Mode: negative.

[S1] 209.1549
- dominant (20-100%): 209.155 [C13H21O2- (precursor)]
- intermediate (5-20%): 152.084 [C9H12O2-•] / 97.066 [C6H9O- (C7H12O lost)] / 78.959
- minor (0-5%): 165.166 [C12H21- (CO2 lost)] / 142.930 / 96.960
ID: Ion formula C13H21O2-; adduct and structure open. Possibly formed in the source. Retention 54 s. CE 77.

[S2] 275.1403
- dominant (20-100%): 169.098 [C8H13N2O2- (C7H6O lost)]
- intermediate (5-20%): 112.028 [C4H4N2O2-•]
- minor (0-5%): 275.141 [C15H19N2O3- (precursor)] / 83.025 [C3H3N2O- (C12H16O2 lost)]
ID: C15H20N2O3, seen as [M-H]-. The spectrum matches Cyclo(Tyr-Leu), CC(C)CC1NC(=O)C(Cc2ccc(O)cc2)NC1=O (MSI level 2). Isomers are not excluded. Retention 54 s. CE 77.

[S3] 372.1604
- dominant (20-100%): 372.159 [C16H26N3O5S- (precursor)] / 328.172 / 223.109 [C11H15N2O3- (C5H11NO2S lost)] / 180.103 [C10H14NO2- (C6H12N2O3S lost)] / 148.044 [C5H10NO2S-]
- intermediate (5-20%): 280.167 [C14H22N3O3- (C2H4O2S lost)] / 271.100 [C11H17N3O3S-•] / 215.087 [C9H15N2O2S- (C7H11NO3 lost)] / 179.119 [C10H15N2O- (C6H11NO4S lost)] / 82.030 [C4H4NO-]
ID: Ion formula C16H26N3O5S-; adduct and structure open. Retention 58 s. CE 77.

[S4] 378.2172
- dominant (20-100%): 342.241 [C17H32N3O4- (HCl lost)] / 340.188 / 223.108 / 185.166 [C10H21N2O- (C7H12ClNO3 lost)] / 130.088 [C6H12NO2-] / 116.072 [C5H10NO2-]
- intermediate (5-20%): 342.194 / 298.251 [C16H32N3O2- (CHClO2 lost)] / 296.198 [C15H26N3O3- (C2H7ClO lost)] / 129.104 [C6H13N2O-]
ID: C17H33ClN3O4-; most likely C17H33N3O4 as [M+Cl]-. No structure assigned. Retention 59 s. CE 77.

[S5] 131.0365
- dominant (20-100%): 131.036 [C6H3N4- (precursor)] / 65.015 [C3HN2- (C3H2N2 lost)]
- intermediate (5-20%): 90.010 [C4N3- (C2H3N lost)] / 89.015 / 64.007 [C3N2-•]
- minor (0-5%): 104.026 / 100.934 / 62.004 [C4N- (C2H3N3 lost)] / 41.999 / 41.015
ID: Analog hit: Purine | c1ncc2[nH]cnc2n1 | [M-H]- | delta +12.0000 | +C. Likely C6H4N4, observed as [M-H]-. The formula is firmer than the structure. Retention 89 s. CE 77.

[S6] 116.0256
- dominant (20-100%): 116.026 [C6H2N3- (precursor)] / 89.015 / 65.015
- intermediate (5-20%): 99.926 / 76.877 / 64.019 / 50.004 [C3N- (C3H2N2 lost)]
- minor (0-5%): 41.014
ID: C6H2N3-; most likely C6H3N3 as [M-H]-. No structure assigned. Retention 91 s. CE 77.
Candidates for C6H3N3 [M-H]-, with the chance of each: prop-2-ene-1,1,3-tricarbonitrile, N#CC=CC(C#N)C#N 0.42 | 1H-pyrrole-3,4-dicarbonitrile, N#Cc1c[nH]cc1C#N 0.05 | none of these 0.53

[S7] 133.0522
- dominant (20-100%): 133.053 [C6H5N4- (precursor)] / 106.041 [C5H4N3- (HCN lost)] / 91.030 [C5H3N2- (CH2N2 lost)] / 65.015 [C3HN2- (C3H4N2 lost)]
- intermediate (5-20%): 92.026 [C4H2N3- (C2H3N lost)] / 81.046 / 67.030 [C3H3N2- (C3H2N2 lost)] / 50.004 [C3N- (C3H5N3 lost)] / 41.999 / 41.015
ID: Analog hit: Adenine | Nc1ncnc2nc[nH]c12 | [M-H]- | delta -0.9952 | +CH -N. Formula C6H6N4, [M-H]-. Treat the relationship as a lead only. Retention 93 s. CE 77.

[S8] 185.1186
- dominant (20-100%): 185.120 [C10H17O3- (precursor)] / 144.057 / 141.129 [C9H17O- (CO2 lost)] / 125.097 [C8H13O- (C2H4O2 lost)] / 65.015 / 59.014 [C2H3O2- (C8H14O lost)]
- intermediate (5-20%): 57.035 [C3H5O- (C7H12O2 lost)]
ID: Ion formula C10H17O3-; adduct and structure open. Retention 94 s. CE 77.

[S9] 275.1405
- dominant (20-100%): 169.099 [C8H13N2O2- (C7H6O lost)]
- intermediate (5-20%): 115.076 / 112.028 / 106.041
- minor (0-5%): 275.143 [C15H19N2O3- (precursor)] / 140.072 [C7H10NO2- (C8H9NO lost)] / 113.035 [C4H5N2O2- (C11H14O lost)] / 84.009 [C3H2NO2- (C12H17NO lost)] / 83.025 [C3H3N2O- (C12H16O2 lost)]
ID: Level 3: C15H20N2O3 | [M-H]- | Cyclo(Tyr-Leu) or isomer | CC(C)CC1NC(=O)C(Cc2ccc(O)cc2)NC1=O. Retention 95 s. CE 77.

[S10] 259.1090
- dominant (20-100%): 153.067 [C7H9N2O2- (piece *C1NC(=O)C2CCCN2C1=O)] / 125.036 [C5H5N2O2- (C9H10O lost)]
- intermediate (5-20%): 259.109 [C14H15N2O3- (precursor)]
- minor (0-5%): 124.041 [C6H6NO2- (C8H9NO lost)] / 84.009 [C3H2NO2- (C11H13NO lost)]
ID: [M-H]-, C14H16N2O3, O=C1NC(Cc2ccc(O)cc2)C(=O)N2CCCC12, cyclo(tyrosyl-prolyl) [level 2]. Retention 95 s. CE 77.

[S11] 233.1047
- dominant (20-100%): 233.104 [C11H13N4O2- (precursor)] / 214.914 / 153.067 [C7H9N2O2- (C4H4N2 lost)]
- intermediate (5-20%): 165.067 [C8H9N2O2- (C3H4N2 lost)] / 154.948 / 152.060 [C7H8N2O2-•] / 151.052 [C7H7N2O2- (C4H6N2 lost)] / 125.036 [C5H5N2O2- (C6H8N2 lost)] / 67.030 [C3H3N2- (C8H10N2O2 lost)]
ID: Tentative: Cyclo(his-pro) (C11H14N4O2, [M-H]-), O=C1NC(Cc2cnc[nH]2)C(=O)N2CCCC12, or a close isomer. Retention 110 s. CE 77.

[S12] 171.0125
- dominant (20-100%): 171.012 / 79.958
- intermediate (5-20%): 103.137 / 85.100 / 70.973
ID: C7H7O3S-; most likely C7H8O3S as [M-H]-. No structure assigned. Retention 112 s. CE 77.
Candidates for C7H8O3S [M-H]-, with the chance of each: p-Toluenesulfonic acid, Cc1ccc(S(=O)(=O)O)cc1 0.48 | Phenylmethanesulfonic acid, O=S(=O)(O)Cc1ccccc1 0.16 | 2-Methylbenzenesulfonic acid, Cc1ccccc1S(=O)(=O)O 0.08 | none of these 0.28

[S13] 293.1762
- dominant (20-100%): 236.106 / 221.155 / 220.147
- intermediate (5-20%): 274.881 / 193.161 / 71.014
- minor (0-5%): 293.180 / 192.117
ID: Unknown. Retention 128 s. CE 77.

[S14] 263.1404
- dominant (20-100%): 263.140 [C14H19N2O3- (precursor)] / 115.088 [C5H11N2O- (C9H8O2 lost)]
- intermediate (5-20%): 147.045 [C9H7O2- (C5H12N2O lost)] / 91.056 [C7H7- (C7H12N2O3 lost)] / 59.018
ID: [M-H]- of C14H20N2O3: Valylphenylalanine, CC(C)C(N)C(=O)NC(Cc1ccccc1)C(=O)O, or an isomer much like it. Retention 157 s. CE 77.
Candidates for C14H20N2O3 [M-H]-, with the chance of each: Valylphenylalanine, CC(C)C(N)C(=O)NC(Cc1ccccc1)C(=O)O 0.97 | none of these 0.03

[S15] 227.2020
- dominant (20-100%): 227.201 [C14H27O2- (precursor)] / 139.113 [C9H15O- (C5H12O lost)]
- intermediate (5-20%): 149.136 / 126.905
ID: Ion formula C14H27O2-; adduct and structure open. Retention 162 s. CE 77.

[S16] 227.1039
- dominant (20-100%): 227.105 [C10H15N2O4- (precursor)] / 183.114 [C9H15N2O2- (CO2 lost)] / 114.056 [C5H8NO2- (C5H7NO2 lost)]
- intermediate (5-20%): 164.955 / 129.901 / 126.849 / 126.044 [C5H6N2O2-•] / 78.986 / 56.917
ID: C10H15N2O4-; most likely C10H16N2O4 as [M-H]-. No structure assigned. Retention 244 s. CE 77.

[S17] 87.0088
- dominant (20-100%): 87.009 [C3H3O3- (precursor)]
- intermediate (5-20%): 43.019 [C2H3O- (CO2 lost)]
- minor (0-5%): 41.003 [C2HO- (CH2O2 lost)]
ID: Ion formula C3H3O3-; adduct and structure open. Retention 246 s. CE 77.

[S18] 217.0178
- dominant (20-100%): 79.957 / 59.014 [C2H3O2- (C6H6O3S lost)]
- intermediate (5-20%): 217.018 [C8H9O5S- (precursor)] / 201.997 / 174.991 / 87.986
ID: C8H9O5S-; most likely C8H10O5S as [M-H]-. No structure assigned. Retention 263 s. CE 77.

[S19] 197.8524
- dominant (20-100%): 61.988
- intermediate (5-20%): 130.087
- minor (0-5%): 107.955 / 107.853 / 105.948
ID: No confident match or formula. Retention 312 s. CE 77.

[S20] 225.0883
- dominant (20-100%): 225.088 [C10H13N2O4- (precursor)] / 181.098 [C9H13N2O2- (CO2 lost)] / 165.068 [C8H9N2O2- (C2H4O2 lost)] / 153.068 [C7H9N2O2- (C3H4O2 lost)] / 152.059 [C7H8N2O2-•] / 123.057 [C6H7N2O- (C4H6O3 lost)] / 113.073 [C5H9N2O- (C5H4O3 lost)]
- intermediate (5-20%): 92.097
ID: Ion formula C10H13N2O4-; adduct and structure open. Likely class: Carboxylic acids and derivatives. Retention 350 s. CE 77.

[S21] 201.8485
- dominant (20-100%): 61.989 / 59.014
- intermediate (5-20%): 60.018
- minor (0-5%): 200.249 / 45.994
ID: No confident match or formula. Retention 392 s. CE 77.

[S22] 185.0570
- dominant (20-100%): 185.057 [C7H9N2O4- (precursor)] / 141.067 [C6H9N2O2- (CO2 lost)] / 85.041 [C3H5N2O- (C4H4O3 lost)] / 82.030 [C4H4NO- (C3H5NO3 lost)] / 61.988
- intermediate (5-20%): 113.072 [C5H9N2O- (C2O3 lost)] / 113.036 [C4H5N2O2- (C3H4O2 lost)] / 112.028 [C4H4N2O2-•] / 84.046 [C4H6NO- (C3H3NO3 lost)] / 41.999 [CNO- (C6H9NO3 lost)]
ID: Ion formula C7H9N2O4-; adduct and structure open. Retention 436 s. CE 77.

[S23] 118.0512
- dominant (20-100%): 118.051 [C4H8NO3- (precursor)] / 74.025 [C2H4NO2- (C2H4O lost)]
ID: C4H8NO3-; most likely C4H9NO3 as [M-H]-. No structure assigned. Retention 549 s. CE 77.
Candidates for C4H9NO3 [M-H]-, with the chance of each: threonine, CC(O)C(N)C(=O)O 0.41 | O-methylserine, COCC(N)C(=O)O 0.08 | 2-hydroxy-N-(1-hydroxyethyl)acetamide, CC(O)NC(=O)CO 0.03 | none of these 0.48

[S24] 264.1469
- dominant (20-100%): 184.110 [C8H14N3O2- (C4H4N2 lost)] / 67.030 [C3H3N2- (C9H15N3O2 lost)]
- intermediate (5-20%): 198.985 / 182.066
ID: C12H18N5O2-; most likely C12H19N5O2 as [M-H]-. No structure assigned. Retention 625 s. CE 77.

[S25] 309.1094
- dominant (20-100%): 265.119 [C13H17N2O4- (CO2 lost)] / 180.068 [C9H10NO3- (C5H7NO3 lost)] / 128.036 [C5H6NO3- (C9H11NO3 lost)] / 114.965 / 107.051 [C7H7O-] / 102.056 [C4H8NO2-] / 69.008
ID: Ion formula C14H17N2O6-; adduct and structure open. Retention 677 s. CE 77.

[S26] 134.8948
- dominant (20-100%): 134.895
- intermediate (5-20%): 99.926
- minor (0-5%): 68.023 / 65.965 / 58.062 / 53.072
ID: No confident match or formula. Retention 684 s. CE 77.

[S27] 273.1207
- dominant (20-100%): 255.111 [C10H15N4O4- (H2O lost)] / 173.105 [C6H13N4O2- (C4H4O3 lost)] / 131.083 [C5H11N2O2- (C5H6N2O3 lost)] / 116.929 / 112.088 [C5H10N3- (C5H7NO5 lost)] / 99.926 / 98.025 [C4H4NO2- (C6H13N3O3 lost)]
- intermediate (5-20%): 211.121 [C9H15N4O2- (CH2O3 lost)] / 169.098 [C8H13N2O2- (C2H4N2O3 lost)] / 151.089 [C8H11N2O- (C2H6N2O4 lost)]
ID: C10H17N4O5-; most likely C10H18N4O5 as [M-H]-. No structure assigned. Retention 743 s. CE 77.
Candidates for C10H18N4O5 [M-H]-, with the chance of each: 5-carbamimidamido-2-(3-carboxypropanoylamino)pentanoic acid, NC(N)=NCCCC(NC(=O)CCC(=O)O)C(=O)O 0.37 | none of these 0.63

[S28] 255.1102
- dominant (20-100%): 112.089 [C5H10N3- (C5H5NO4 lost)] / 98.025 [C4H4NO2- (C6H11N3O2 lost)]
- intermediate (5-20%): 241.266 / 185.875 / 112.140
ID: Ion formula C10H15N4O4-; adduct and structure open. Retention 744 s. CE 77.

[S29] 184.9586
- dominant (20-100%): 105.002 [C3H5O2S- (SO3 lost)] / 80.965 [HO3S- (C3H4O2S lost)] / 78.959 / 58.996 [C2H3S- (CH2O5S lost)]
ID: Ion formula C3H5O5S2-; adduct and structure open. Retention 753 s. CE 77.
Candidates, with the chance of each: Eprodisate, O=S(=O)(O)CCCS(=O)(=O)O as [M-H-H2O]- 0.30 | 2-sulfosulfanylpropanoic acid, CC(SS(=O)(=O)O)C(=O)O as [M-H]- 0.05 | none of these 0.65

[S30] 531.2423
- dominant (20-100%): 531.242 [C21H35N6O10- (precursor)] / 513.232 [C21H33N6O9- (H2O lost)] / 331.162 [C12H27O10-] / 216.099 [C8H14N3O4-] / 198.088 [C8H12N3O3-] / 154.099 [C7H12N3O-] / 88.040 [C3H6NO2-] / 87.057 [C3H7N2O-]
- intermediate (5-20%): 442.190 / 181.097 [C7H11N5O-•]
ID: C21H35N6O10-; most likely C21H36N6O10 as [M-H]-. No structure assigned. Retention 803 s. CE 77.
Candidates for C21H36N6O10 [M-H]-, with the chance of each: CC(N)C(=O)NC(CCC(=O)NC(CCCC(N)C(=O)O)C(=O)NC(C)C(=O)NC(C)C(=O)O)C(=O)O 0.18 | none of these 0.82

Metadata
Sample origin: Escherichia coli
Acquired on: Thermo Orbitrap Exploris 240
Preparation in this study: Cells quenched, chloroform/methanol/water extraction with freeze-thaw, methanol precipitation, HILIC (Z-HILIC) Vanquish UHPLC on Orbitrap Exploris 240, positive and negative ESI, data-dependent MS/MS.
This injection: dose: 4x MIC; material: bacterial cell pellet; strain: clinical isolate; time: 4 h
Dataset: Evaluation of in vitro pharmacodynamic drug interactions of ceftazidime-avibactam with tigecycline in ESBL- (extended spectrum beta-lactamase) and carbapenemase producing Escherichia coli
